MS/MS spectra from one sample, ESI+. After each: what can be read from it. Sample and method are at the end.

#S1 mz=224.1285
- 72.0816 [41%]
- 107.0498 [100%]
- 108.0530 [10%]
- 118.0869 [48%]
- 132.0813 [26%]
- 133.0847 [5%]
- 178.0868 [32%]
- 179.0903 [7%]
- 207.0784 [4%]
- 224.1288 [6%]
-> Ion formula C12H18NO3+; adduct and structure open. Likely class: Carboxylic acids and derivatives. Retention 2.3 min.
Assigned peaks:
- 72.0816 C4H10N+ (C8H8O3 lost)
- 107.0498 C7H7O+ (C5H11NO2 lost)
- 118.0869 C5H12NO2+ (C7H6O lost)
- 132.0813 C9H10N+ (C3H8O3 lost)
- 178.0868 C10H12NO2+ (C2H6O lost)
- 224.1288 C12H18NO3+ (precursor)

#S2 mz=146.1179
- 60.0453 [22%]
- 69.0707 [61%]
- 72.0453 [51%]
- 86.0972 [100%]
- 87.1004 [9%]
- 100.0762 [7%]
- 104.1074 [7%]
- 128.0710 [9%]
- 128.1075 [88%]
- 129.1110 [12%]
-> Ion formula C7H16NO2+; adduct and structure open. Retention 2.4 min.
Assigned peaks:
- 60.0453 C2H6NO+ (C5H10O lost)
- 69.0707 C5H9+ (C2H7NO2 lost)
- 72.0453 C3H6NO+ (C4H10O lost)
- 86.0972 C5H12N+ (C2H4O2 lost)
- 100.0762 C5H10NO+ (C2H6O lost)
- 104.1074 C5H14NO+ (C2H2O lost)
- 128.1075 C7H14NO+ (H2O lost)

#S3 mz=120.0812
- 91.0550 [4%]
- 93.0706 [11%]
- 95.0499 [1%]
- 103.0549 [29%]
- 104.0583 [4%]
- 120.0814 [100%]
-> Ion formula C8H10N+; adduct and structure open. Retention 2.3 min.
Assigned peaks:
- 91.0550 C7H7+ (CH3N lost)
- 93.0706 C7H9+ (HCN lost)
- 103.0549 C8H7+ (NH3 lost)
- 120.0814 C8H10N+ (precursor)

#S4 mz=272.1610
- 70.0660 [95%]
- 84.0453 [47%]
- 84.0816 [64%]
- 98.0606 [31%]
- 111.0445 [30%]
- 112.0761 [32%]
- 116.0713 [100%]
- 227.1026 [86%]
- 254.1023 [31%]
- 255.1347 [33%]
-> Ion formula C12H22N3O4+; adduct and structure open. Retention 2.4 min.
Assigned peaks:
- 70.0660 C4H8N+
- 84.0453 C4H6NO+ (C8H16N2O3 lost)
- 84.0816 C5H10N+ (C7H12N2O4 lost)
- 98.0606 C5H8NO+ (C7H14N2O3 lost)
- 111.0445 C6H7O2+ (C6H15N3O2 lost)
- 112.0761 C6H10NO+ (C6H12N2O3 lost)
- 116.0713 C5H10NO2+ (C7H12N2O2 lost)
- 255.1347 C12H19N2O4+ (NH3 lost)

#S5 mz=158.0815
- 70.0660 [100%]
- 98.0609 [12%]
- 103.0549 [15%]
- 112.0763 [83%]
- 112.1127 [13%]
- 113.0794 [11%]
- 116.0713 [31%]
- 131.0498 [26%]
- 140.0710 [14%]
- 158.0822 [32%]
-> Ion formula C7H12NO3+; adduct and structure open. Likely class: Carboxylic acids and derivatives. Retention 2.2 min.
Assigned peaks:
- 70.0660 C4H8N+ (C3H4O3 lost)
- 98.0609 C5H8NO+ (C2H4O2 lost)
- 112.0763 C6H10NO+ (CH2O2 lost)
- 116.0713 C5H10NO2+ (C2H2O lost)
- 140.0710 C7H10NO2+ (H2O lost)
- 158.0822 C7H12NO3+ (precursor)

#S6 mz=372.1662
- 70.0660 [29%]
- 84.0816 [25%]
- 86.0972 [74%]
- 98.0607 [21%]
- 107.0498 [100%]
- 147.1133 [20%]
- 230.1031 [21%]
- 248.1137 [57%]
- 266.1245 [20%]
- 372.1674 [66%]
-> Ion formula C17H26NO8+; adduct and structure open. Retention 2.4 min.
Assigned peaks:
- 70.0660 C4H8N+
- 84.0816 C5H10N+
- 86.0972 C5H12N+
- 98.0607 C5H8NO+
- 107.0498 C7H7O+
- 230.1031 C10H16NO5+ (C7H10O3 lost)
- 248.1137 C10H18NO6+ (C7H8O2 lost)
- 266.1245 C10H20NO7+ (C7H6O lost)
- 372.1674 C17H26NO8+ (precursor)

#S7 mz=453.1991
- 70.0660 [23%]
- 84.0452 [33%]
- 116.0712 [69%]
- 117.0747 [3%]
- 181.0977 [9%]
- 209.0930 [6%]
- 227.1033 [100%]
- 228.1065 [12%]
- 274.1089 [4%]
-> Ion formula C20H29N4O8+; adduct and structure open. Retention 2.5 min.
Assigned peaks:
- 70.0660 C4H8N+
- 84.0452 C4H6NO+
- 116.0712 C5H10NO2+
- 181.0977 C9H13N2O2+
- 209.0930 C10H13N2O3+
- 227.1033 C10H15N2O4+
- 274.1089 C15H16NO4+ (C5H13N3O4 lost)

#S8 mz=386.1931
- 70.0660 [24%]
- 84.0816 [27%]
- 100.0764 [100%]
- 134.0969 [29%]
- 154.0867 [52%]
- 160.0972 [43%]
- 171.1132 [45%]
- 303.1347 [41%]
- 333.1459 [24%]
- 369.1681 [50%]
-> Tentative composition C17H28N3O7+. Retention 2.4 min.
Assigned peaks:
- 70.0660 C4H8N+
- 84.0816 C5H10N+
- 100.0764 C5H10NO+
- 134.0969 C9H12N+
- 154.0867 C8H12NO2+
- 160.0972 C7H14NO3+
- 171.1132 C8H15N2O2+
- 303.1347 C16H19N2O4+ (CH9NO3 lost)
- 333.1459 C17H21N2O5+ (2 H2O + NH3 lost)
- 369.1681 C17H25N2O7+ (NH3 lost)

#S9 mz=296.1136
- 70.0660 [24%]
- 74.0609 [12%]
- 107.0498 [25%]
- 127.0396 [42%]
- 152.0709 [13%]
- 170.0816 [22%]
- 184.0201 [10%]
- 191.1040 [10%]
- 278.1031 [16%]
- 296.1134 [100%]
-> Ion formula C14H18NO6+; adduct and structure open. Retention 2.4 min.
Assigned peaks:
- 70.0660 C4H8N+
- 74.0609 C3H8NO+
- 107.0498 C7H7O+ (C7H11NO5 lost)
- 127.0396 C6H7O3+ (C8H11NO3 lost)
- 152.0709 C8H10NO2+ (C6H8O4 lost)
- 170.0816 C8H12NO3+ (C6H6O3 lost)
- 278.1031 C14H16NO5+ (H2O lost)
- 296.1134 C14H18NO6+ (precursor)

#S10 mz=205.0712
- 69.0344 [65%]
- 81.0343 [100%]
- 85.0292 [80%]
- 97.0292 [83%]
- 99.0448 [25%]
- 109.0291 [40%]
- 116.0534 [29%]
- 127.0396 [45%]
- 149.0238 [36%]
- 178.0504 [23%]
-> Ion formula C8H13O6+; adduct and structure open. Retention 2.3 min.
Assigned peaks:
- 69.0344 C4H5O+ (C4H8O5 lost)
- 81.0343 C5H5O+ (C3H8O5 lost)
- 85.0292 C4H5O2+ (C4H8O4 lost)
- 97.0292 C5H5O2+ (C3H8O4 lost)
- 99.0448 C5H7O2+ (C3H6O4 lost)
- 109.0291 C6H5O2+ (C2H8O4 lost)
- 127.0396 C6H7O3+ (C2H6O3 lost)

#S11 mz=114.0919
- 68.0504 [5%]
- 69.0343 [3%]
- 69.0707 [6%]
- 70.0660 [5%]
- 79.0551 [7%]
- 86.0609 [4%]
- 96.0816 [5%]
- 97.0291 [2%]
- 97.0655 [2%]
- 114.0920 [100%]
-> Ion formula C6H12NO+; adduct and structure open. Retention 2.3 min.
Assigned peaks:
- 68.0504 C4H6N+ (C2H6O lost)
- 69.0343 C4H5O+ (C2H7N lost)
- 69.0707 C5H9+ (CH3NO lost)
- 70.0660 C4H8N+ (C2H4O lost)
- 79.0551 C6H7+ (H2O + NH3 lost)
- 86.0609 C4H8NO+ (C2H4 lost)
- 96.0816 C6H10N+ (H2O lost)
- 97.0655 C6H9O+ (NH3 lost)
- 114.0920 C6H12NO+ (precursor)

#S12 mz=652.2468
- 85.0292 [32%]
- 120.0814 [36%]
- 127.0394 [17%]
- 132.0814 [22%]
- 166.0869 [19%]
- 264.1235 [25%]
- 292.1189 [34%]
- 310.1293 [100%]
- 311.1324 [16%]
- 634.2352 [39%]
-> Ion C27H42NO17+, likely [M+H]+ of C27H41NO17; structure open. Retention 2.4 min.
Assigned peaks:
- 85.0292 C4H5O2+
- 120.0814 C8H10N+
- 127.0394 C6H7O3+
- 132.0814 C9H10N+
- 166.0869 C9H12NO2+
- 264.1235 C14H18NO4+
- 292.1189 C15H18NO5+
- 310.1293 C15H20NO6+

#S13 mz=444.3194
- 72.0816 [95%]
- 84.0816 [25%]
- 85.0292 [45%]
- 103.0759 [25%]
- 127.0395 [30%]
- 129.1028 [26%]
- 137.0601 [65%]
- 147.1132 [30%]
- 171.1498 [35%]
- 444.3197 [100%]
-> Ion C21H42N5O5+, likely [M+H]+ of C21H41N5O5; structure open. Likely class: Polypeptides. Retention 2.2 min.
Possible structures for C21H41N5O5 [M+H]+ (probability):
- CC(C)C(N)C(=O)NC(C(=O)NC(C(=O)NC(CCCCN)C(=O)O)C(C)C)C(C)C (in silico) (10%)
- something else (90%)
Assigned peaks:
- 72.0816 C4H10N+
- 84.0816 C5H10N+
- 85.0292 C4H5O2+
- 103.0759 C5H11O2+
- 127.0395 C6H7O3+
- 129.1028 C6H13N2O+
- 137.0601 C8H9O2+
- 147.1132 C6H15N2O2+
- 171.1498 C9H19N2O+
- 444.3197 C21H42N5O5+ (precursor)

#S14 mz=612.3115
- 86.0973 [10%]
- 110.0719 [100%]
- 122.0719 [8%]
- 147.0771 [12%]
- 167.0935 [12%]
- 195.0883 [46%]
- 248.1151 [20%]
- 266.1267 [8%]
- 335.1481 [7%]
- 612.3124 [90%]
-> Ion C25H42N9O9+, likely [M+H]+ of C25H41N9O9; structure open. Likely class: Polypeptides. Retention 2.3 min.
Assigned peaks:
- 86.0973 C5H12N+
- 110.0719 C5H8N3+
- 122.0719 C6H8N3+
- 147.0771 C5H11N2O3+
- 167.0935 C7H11N4O+
- 266.1267 C11H16N5O3+
- 335.1481 C14H19N6O4+
- 612.3124 C25H42N9O9+ (precursor)

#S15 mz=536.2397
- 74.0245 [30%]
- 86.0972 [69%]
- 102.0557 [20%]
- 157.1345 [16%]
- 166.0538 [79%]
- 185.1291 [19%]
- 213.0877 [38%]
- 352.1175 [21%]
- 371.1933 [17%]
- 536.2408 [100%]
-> Ion C21H38N5O9S+, likely [M+H]+ of C21H37N5O9S; structure open. Likely class: Polypeptides. Retention 2.2 min.
Assigned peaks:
- 74.0245 C2H4NO2+
- 86.0972 C5H12N+
- 102.0557 C4H8NO2+
- 157.1345 C8H17N2O+
- 166.0538 C5H12NO3S+
- 185.1291 C9H17N2O2+
- 213.0877 C9H13N2O4+
- 371.1933 C16H27N4O6+ (C5H11NO3S lost)
- 536.2408 C21H38N5O9S+ (precursor)

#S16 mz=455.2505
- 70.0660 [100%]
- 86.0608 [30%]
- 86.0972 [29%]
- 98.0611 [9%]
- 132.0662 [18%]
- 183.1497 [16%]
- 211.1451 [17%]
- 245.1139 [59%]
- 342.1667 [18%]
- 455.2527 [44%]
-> Ion C21H35N4O7+, likely [M+H]+ of C21H34N4O7; structure open. Retention 2.4 min.
Assigned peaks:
- 70.0660 C4H8N+
- 86.0608 C4H8NO+
- 86.0972 C5H12N+
- 98.0611 C5H8NO+
- 132.0662 C5H10NO3+
- 183.1497 C10H19N2O+
- 211.1451 C11H19N2O2+
- 245.1139 C10H17N2O5+
- 342.1667 C15H24N3O6+ (C6H11NO lost)
- 455.2527 C21H35N4O7+ (precursor)

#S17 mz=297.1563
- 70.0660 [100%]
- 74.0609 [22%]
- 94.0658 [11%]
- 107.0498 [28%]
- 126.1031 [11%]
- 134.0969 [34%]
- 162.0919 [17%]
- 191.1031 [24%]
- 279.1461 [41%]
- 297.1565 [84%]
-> Tentative composition C13H21N4O4+. Retention 2.5 min.
Possible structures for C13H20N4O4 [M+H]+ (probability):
- CNC(=N)NCCCC(C(=O)O)n1c(C=O)ccc1CO (in silico) (13%)
- something else (87%)
Assigned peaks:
- 70.0660 C4H8N+
- 74.0609 C3H8NO+
- 94.0658 C6H8N+
- 107.0498 C7H7O+ (C6H14N4O3 lost)
- 126.1031 C6H12N3+ (C7H9NO4 lost)
- 134.0969 C9H12N+ (C4H9N3O4 lost)
- 162.0919 C10H12NO+ (C3H9N3O3 lost)
- 191.1031 C7H15N2O4+ (C6H6N2 lost)
- 279.1461 C13H19N4O3+ (H2O lost)
- 297.1565 C13H21N4O4+ (precursor)

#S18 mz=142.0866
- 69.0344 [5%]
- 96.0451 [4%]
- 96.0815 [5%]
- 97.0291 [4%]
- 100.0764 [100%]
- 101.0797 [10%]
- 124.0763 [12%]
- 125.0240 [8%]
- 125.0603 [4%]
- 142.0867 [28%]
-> Ion formula C7H12NO2+; adduct and structure open. Retention 2.4 min.
Assigned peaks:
- 69.0344 C4H5O+ (C3H7NO lost)
- 96.0451 C5H6NO+ (C2H6O lost)
- 96.0815 C6H10N+ (CH2O2 lost)
- 100.0764 C5H10NO+ (C2H2O lost)
- 124.0763 C7H10NO+ (H2O lost)
- 142.0867 C7H12NO2+ (precursor)

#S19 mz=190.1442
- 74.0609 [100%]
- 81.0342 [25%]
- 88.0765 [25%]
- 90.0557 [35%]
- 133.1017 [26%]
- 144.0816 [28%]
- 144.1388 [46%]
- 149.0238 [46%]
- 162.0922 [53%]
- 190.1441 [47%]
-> Ion C9H20NO3+, likely [M+H]+ of C9H19NO3; structure open. Retention 2.5 min.
Assigned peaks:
- 74.0609 C3H8NO+ (C6H12O2 lost)
- 81.0342 C5H5O+ (C4H15NO2 lost)
- 88.0765 C4H10NO+ (C5H10O2 lost)
- 90.0557 C3H8NO2+ (C6H12O lost)
- 144.1388 C8H18NO+ (CH2O2 lost)
- 190.1441 C9H20NO3+ (precursor)

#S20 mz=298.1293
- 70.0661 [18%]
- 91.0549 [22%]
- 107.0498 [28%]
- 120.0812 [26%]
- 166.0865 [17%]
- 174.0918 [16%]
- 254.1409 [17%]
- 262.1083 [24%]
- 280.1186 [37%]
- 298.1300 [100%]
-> Ion C14H20NO6+, likely [M+H]+ of C14H19NO6; structure open. Retention 2.3 min.
Possible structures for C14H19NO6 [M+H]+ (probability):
- O=C(O)CCCC(NCCc1ccc(O)c(O)c1)C(=O)O (20%)
- O=C(O)C(Cc1ccccc1)NC1OC(CO)C(O)C1O (3%)
- O=C(O)C(Cc1ccccc1)NCC1(O)OCC(O)C1O (3%)
- something else (74%)
Assigned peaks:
- 70.0661 C4H8N+
- 91.0549 C7H7+
- 107.0498 C7H7O+ (C7H13NO5 lost)
- 120.0812 C8H10N+ (C6H10O6 lost)
- 166.0865 C9H12NO2+ (C5H8O4 lost)
- 174.0918 C11H12NO+ (C3H8O5 lost)
- 254.1409 C13H20NO4+ (CO2 lost)
- 262.1083 C14H16NO4+ (2 H2O lost)
- 280.1186 C14H18NO5+ (H2O lost)
- 298.1300 C14H20NO6+ (precursor)

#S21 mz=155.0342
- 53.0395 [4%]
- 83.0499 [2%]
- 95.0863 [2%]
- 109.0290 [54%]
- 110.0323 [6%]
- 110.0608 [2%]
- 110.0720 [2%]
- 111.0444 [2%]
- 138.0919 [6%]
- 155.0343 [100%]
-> Ion C7H7O4+, likely [M+H]+ of C7H6O4; structure open. Retention 2.5 min.
Assigned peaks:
- 53.0395 C4H5+ (C3H2O4 lost)
- 109.0290 C6H5O2+ (CH2O2 lost)
- 155.0343 C7H7O4+ (precursor)

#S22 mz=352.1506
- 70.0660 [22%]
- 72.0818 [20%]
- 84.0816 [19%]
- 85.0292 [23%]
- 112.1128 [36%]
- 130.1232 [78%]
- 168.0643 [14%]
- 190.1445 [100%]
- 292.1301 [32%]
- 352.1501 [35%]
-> Ion C16H22N3O6+; neutral C16H21N3O6, RDBE 8; structure open. Retention 2.4 min.
Assigned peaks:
- 70.0660 C4H8N+
- 72.0818 C4H10N+
- 84.0816 C5H10N+
- 85.0292 C4H5O2+
- 112.1128 C7H14N+
- 130.1232 C7H16NO+
- 292.1301 C14H18N3O4+ (C2H4O2 lost)
- 352.1501 C16H22N3O6+ (precursor)

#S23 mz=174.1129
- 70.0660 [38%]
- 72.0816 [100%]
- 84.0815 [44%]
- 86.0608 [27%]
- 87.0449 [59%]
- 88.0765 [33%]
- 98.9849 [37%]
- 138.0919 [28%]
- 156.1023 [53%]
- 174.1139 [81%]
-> Ion formula C8H16NO3+; adduct and structure open. Retention 2.5 min.
Assigned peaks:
- 70.0660 C4H8N+ (C4H8O3 lost)
- 72.0816 C4H10N+ (C4H6O3 lost)
- 84.0815 C5H10N+ (C3H6O3 lost)
- 86.0608 C4H8NO+ (C4H8O2 lost)
- 87.0449 C4H7O2+ (C4H9NO lost)
- 88.0765 C4H10NO+ (C4H6O2 lost)
- 138.0919 C8H12NO+ (2 H2O lost)
- 156.1023 C8H14NO2+ (H2O lost)
- 174.1139 C8H16NO3+ (precursor)

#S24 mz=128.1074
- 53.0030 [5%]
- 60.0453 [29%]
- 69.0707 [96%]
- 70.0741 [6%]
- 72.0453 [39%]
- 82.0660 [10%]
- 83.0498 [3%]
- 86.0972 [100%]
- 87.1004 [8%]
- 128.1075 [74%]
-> Ion formula C7H14NO+; adduct and structure open. Retention 2.4 min.
Assigned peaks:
- 53.0030 C3HO+ (C4H13N lost)
- 60.0453 C2H6NO+ (C5H8 lost)
- 69.0707 C5H9+ (C2H5NO lost)
- 72.0453 C3H6NO+ (C4H8 lost)
- 82.0660 C5H8N+ (C2H6O lost)
- 86.0972 C5H12N+ (C2H2O lost)
- 128.1075 C7H14NO+ (precursor)

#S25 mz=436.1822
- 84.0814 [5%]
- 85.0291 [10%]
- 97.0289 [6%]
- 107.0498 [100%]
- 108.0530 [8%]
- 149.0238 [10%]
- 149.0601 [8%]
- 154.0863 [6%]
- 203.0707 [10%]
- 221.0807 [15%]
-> Ion C18H30NO11+, likely [M+NH4]+ of C18H26O11; structure open. Retention 2.2 min.
Assigned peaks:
- 85.0291 C4H5O2+
- 97.0289 C5H5O2+
- 107.0498 C7H7O+
- 149.0238 C8H5O3+
- 149.0601 C9H9O2+
- 154.0863 C8H12NO2+
- 203.0707 C12H11O3+

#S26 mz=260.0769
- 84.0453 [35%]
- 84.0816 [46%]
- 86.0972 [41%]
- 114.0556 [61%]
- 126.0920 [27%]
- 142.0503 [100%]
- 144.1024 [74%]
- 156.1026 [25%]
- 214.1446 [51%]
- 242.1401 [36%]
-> Formula only (level 4): C10H13NO7, [M+H]+. Retention 2.3 min.
Assigned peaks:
- 84.0453 C4H6NO+ (C6H8O6 lost)
- 84.0816 C5H10N+ (C5H4O7 lost)
- 114.0556 C5H8NO2+ (C5H6O5 lost)
- 126.0920 C7H12NO+ (C3H2O6 lost)
- 142.0503 C6H8NO3+ (C4H6O4 lost)
- 144.1024 C7H14NO2+ (C3O5 lost)

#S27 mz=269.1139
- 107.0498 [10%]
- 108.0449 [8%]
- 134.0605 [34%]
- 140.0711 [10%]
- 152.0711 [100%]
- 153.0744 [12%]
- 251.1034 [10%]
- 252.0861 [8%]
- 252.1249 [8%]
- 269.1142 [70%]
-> Ion C12H17N2O5+, likely [M+H]+ of C12H16N2O5; structure open. Retention 2.3 min.
Possible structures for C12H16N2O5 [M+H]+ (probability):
- Cc1ncc(CO)c(CNC(=O)CCC(=O)O)c1O (in silico) (12%)
- something else (88%)
Assigned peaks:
- 107.0498 C7H7O+ (C5H10N2O4 lost)
- 108.0449 C6H6NO+ (C6H11NO4 lost)
- 134.0605 C8H8NO+ (C4H9NO4 lost)
- 140.0711 C7H10NO2+ (C5H7NO3 lost)
- 152.0711 C8H10NO2+ (C4H7NO3 lost)
- 251.1034 C12H15N2O4+ (H2O lost)
- 269.1142 C12H17N2O5+ (precursor)

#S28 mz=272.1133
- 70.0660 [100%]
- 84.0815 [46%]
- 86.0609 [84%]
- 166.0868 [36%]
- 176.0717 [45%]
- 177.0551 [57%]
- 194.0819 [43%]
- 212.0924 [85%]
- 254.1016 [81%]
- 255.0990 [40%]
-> Ion formula C12H18NO6+; adduct and structure open. Retention 2.3 min.
Assigned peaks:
- 70.0660 C4H8N+
- 84.0815 C5H10N+ (C7H8O6 lost)
- 86.0609 C4H8NO+ (C8H10O5 lost)
- 166.0868 C9H12NO2+ (C3H6O4 lost)
- 176.0717 C10H10NO2+ (C2H8O4 lost)
- 177.0551 C10H9O3+ (C2H9NO3 lost)
- 194.0819 C10H12NO3+ (C2H6O3 lost)
- 212.0924 C10H14NO4+ (C2H4O2 lost)

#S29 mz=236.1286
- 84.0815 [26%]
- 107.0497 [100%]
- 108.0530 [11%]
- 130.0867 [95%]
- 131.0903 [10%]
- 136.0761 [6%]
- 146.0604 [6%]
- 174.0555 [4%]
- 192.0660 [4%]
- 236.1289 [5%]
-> Ion C13H18NO3+, likely [M+H]+ of C13H17NO3; structure open. Retention 2.4 min.
Assigned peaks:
- 84.0815 C5H10N+ (C8H8O3 lost)
- 107.0497 C7H7O+ (C6H11NO2 lost)
- 130.0867 C6H12NO2+ (C7H6O lost)
- 136.0761 C8H10NO+ (C5H8O2 lost)
- 146.0604 C9H8NO+ (C4H10O2 lost)
- 174.0555 C10H8NO2+ (C3H10O lost)
- 192.0660 C10H10NO3+ (C3H8 lost)
- 236.1289 C13H18NO3+ (precursor)

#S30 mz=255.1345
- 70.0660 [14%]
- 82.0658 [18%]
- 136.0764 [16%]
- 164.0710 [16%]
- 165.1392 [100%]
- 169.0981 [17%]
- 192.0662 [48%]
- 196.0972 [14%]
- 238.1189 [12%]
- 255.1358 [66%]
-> Ion formula C12H19N2O4+; adduct and structure open. Retention 2.4 min.
Assigned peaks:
- 70.0660 C4H8N+ (C8H11NO4 lost)
- 82.0658 C5H8N+ (C7H11NO4 lost)
- 136.0764 C8H10NO+ (C4H9NO3 lost)
- 164.0710 C9H10NO2+ (C3H9NO2 lost)
- 165.1392 C10H17N2+ (C2H2O4 lost)
- 169.0981 C8H13N2O2+ (C4H6O2 lost)
- 192.0662 C10H10NO3+ (C2H9NO lost)
- 196.0972 C10H14NO3+ (C2H5NO lost)
- 255.1358 C12H19N2O4+ (precursor)

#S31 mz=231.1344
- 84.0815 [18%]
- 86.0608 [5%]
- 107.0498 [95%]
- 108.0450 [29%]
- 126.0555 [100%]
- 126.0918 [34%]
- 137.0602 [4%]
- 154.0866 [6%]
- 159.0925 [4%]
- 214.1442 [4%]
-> Tentative composition C10H19N2O4+. Retention 2.4 min.
Possible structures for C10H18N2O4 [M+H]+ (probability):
- N,N'-Diacetyl-lysine, CC(=O)NCCCCC(NC(C)=O)C(=O)O (25%)
- something else (75%)
Assigned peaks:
- 84.0815 C5H10N+ (C5H9NO4 lost)
- 86.0608 C4H8NO+ (C6H11NO3 lost)
- 107.0498 C7H7O+ (C3H12N2O3 lost)
- 108.0450 C6H6NO+ (C4H13NO3 lost)
- 126.0555 C6H8NO2+ (C4H11NO2 lost)
- 126.0918 C7H12NO+ (C3H7NO3 lost)
- 154.0866 C8H12NO2+ (C2H7NO2 lost)

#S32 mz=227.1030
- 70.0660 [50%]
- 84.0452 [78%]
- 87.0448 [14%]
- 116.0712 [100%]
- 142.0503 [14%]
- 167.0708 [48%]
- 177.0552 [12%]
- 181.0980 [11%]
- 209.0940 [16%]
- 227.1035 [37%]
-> Ion C10H15N2O4+, likely [M+H]+ of C10H14N2O4; structure open. Retention 2.3 min.
Assigned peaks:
- 70.0660 C4H8N+ (C6H7NO4 lost)
- 84.0452 C4H6NO+ (C6H9NO3 lost)
- 87.0448 C4H7O2+ (C6H8N2O2 lost)
- 116.0712 C5H10NO2+ (C5H5NO2 lost)
- 142.0503 C6H8NO3+ (C4H7NO lost)
- 167.0708 C9H11O3+ (CH4N2O lost)
- 181.0980 C9H13N2O2+ (CH2O2 lost)
- 209.0940 C10H13N2O3+ (H2O lost)
- 227.1035 C10H15N2O4+ (precursor)

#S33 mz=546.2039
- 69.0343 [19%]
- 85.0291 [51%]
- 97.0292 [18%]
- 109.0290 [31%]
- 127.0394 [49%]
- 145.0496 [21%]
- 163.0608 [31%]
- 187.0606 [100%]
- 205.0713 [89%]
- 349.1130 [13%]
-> Ion C20H36NO16+, likely [M+NH4]+ of C20H32O16; structure open. Retention 2.5 min.
Assigned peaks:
- 69.0343 C4H5O+
- 85.0291 C4H5O2+
- 97.0292 C5H5O2+
- 109.0290 C6H5O2+
- 127.0394 C6H7O3+
- 145.0496 C6H9O4+
- 163.0608 C6H11O5+
- 187.0606 C8H11O5+
- 205.0713 C8H13O6+

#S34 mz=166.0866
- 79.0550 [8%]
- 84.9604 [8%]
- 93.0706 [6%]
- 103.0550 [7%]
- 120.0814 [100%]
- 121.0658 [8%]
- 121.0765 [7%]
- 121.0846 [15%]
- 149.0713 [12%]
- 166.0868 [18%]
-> Ion formula C9H12NO2+; adduct and structure open. Retention 2.4 min.
Assigned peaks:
- 79.0550 C6H7+ (C3H5NO2 lost)
- 93.0706 C7H9+ (C2H3NO2 lost)
- 103.0550 C8H7+ (CH5NO2 lost)
- 120.0814 C8H10N+ (CH2O2 lost)
- 121.0658 C8H9O+ (CH3NO lost)
- 166.0868 C9H12NO2+ (precursor)

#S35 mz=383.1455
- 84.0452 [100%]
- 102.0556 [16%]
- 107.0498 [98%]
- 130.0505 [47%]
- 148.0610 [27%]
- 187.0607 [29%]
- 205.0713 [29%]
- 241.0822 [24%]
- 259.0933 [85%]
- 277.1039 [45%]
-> Ion C17H23N2O8+, likely [M+H]+ of C17H22N2O8; structure open. Likely class: Carboxylic acids and derivatives. Retention 2.4 min.
Assigned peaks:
- 84.0452 C4H6NO+
- 102.0556 C4H8NO2+
- 107.0498 C7H7O+
- 130.0505 C5H8NO3+
- 148.0610 C5H10NO4+
- 187.0607 C8H11O5+ (C9H12N2O3 lost)
- 205.0713 C8H13O6+ (C9H10N2O2 lost)
- 241.0822 C10H13N2O5+ (C7H10O3 lost)
- 259.0933 C10H15N2O6+ (C7H8O2 lost)
- 277.1039 C10H17N2O7+ (C7H6O lost)

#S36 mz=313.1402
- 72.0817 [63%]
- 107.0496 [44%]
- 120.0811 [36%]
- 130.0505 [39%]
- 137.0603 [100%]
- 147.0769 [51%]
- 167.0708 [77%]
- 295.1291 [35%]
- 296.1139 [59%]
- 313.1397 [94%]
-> Ion C14H21N2O6+, likely [M+H]+ of C14H20N2O6; structure open. Retention 2.3 min.
Possible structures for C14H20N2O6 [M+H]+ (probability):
- COc1cc(CNC(CCC(N)=O)C(=O)O)cc(OC)c1O (10%)
- something else (90%)
Assigned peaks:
- 72.0817 C4H10N+
- 107.0496 C7H7O+
- 120.0811 C8H10N+ (C6H11NO6 lost)
- 130.0505 C5H8NO3+ (C9H13NO3 lost)
- 137.0603 C8H9O2+ (C6H12N2O4 lost)
- 147.0769 C5H11N2O3+ (C9H10O3 lost)
- 167.0708 C9H11O3+ (C5H10N2O3 lost)
- 296.1139 C14H18NO6+ (NH3 lost)
- 313.1397 C14H21N2O6+ (precursor)

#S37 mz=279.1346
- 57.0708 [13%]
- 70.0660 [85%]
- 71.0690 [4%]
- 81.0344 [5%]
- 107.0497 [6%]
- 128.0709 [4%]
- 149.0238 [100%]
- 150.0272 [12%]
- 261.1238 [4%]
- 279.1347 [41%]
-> Ion C14H19N2O4+, likely [M+H]+ of C14H18N2O4; structure open. Likely class: Carboxylic acids and derivatives. Retention 2.4 min.
Possible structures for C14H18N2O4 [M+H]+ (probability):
- prolyltyrosine, O=C(O)C(Cc1ccc(O)cc1)NC(=O)C1CCCN1 (49%)
- O=CN(C1CCCN1)C(Cc1ccc(O)cc1)C(=O)O (3%)
- something else (48%)
Assigned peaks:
- 57.0708 C4H9+
- 70.0660 C4H8N+
- 81.0344 C5H5O+ (C9H14N2O3 lost)
- 107.0497 C7H7O+ (C7H12N2O3 lost)
- 128.0709 C6H10NO2+ (C8H9NO2 lost)
- 149.0238 C8H5O3+ (C6H14N2O lost)
- 279.1347 C14H19N2O4+ (precursor)

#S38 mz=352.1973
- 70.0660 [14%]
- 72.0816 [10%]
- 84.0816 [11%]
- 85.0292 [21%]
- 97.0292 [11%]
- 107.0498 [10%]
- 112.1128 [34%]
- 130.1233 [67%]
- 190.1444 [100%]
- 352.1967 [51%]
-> Ion formula C15H30NO8+; adduct and structure open. Retention 2.4 min.
Assigned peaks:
- 70.0660 C4H8N+
- 72.0816 C4H10N+
- 84.0816 C5H10N+
- 85.0292 C4H5O2+
- 97.0292 C5H5O2+
- 107.0498 C7H7O+
- 112.1128 C7H14N+
- 130.1233 C7H16NO+
- 190.1444 C9H20NO3+ (C6H10O5 lost)
- 352.1967 C15H30NO8+ (precursor)

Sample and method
Sample origin: Cyrtopodium glutiniferum
Mass spectrometer: Q Exactive Plus
Preparation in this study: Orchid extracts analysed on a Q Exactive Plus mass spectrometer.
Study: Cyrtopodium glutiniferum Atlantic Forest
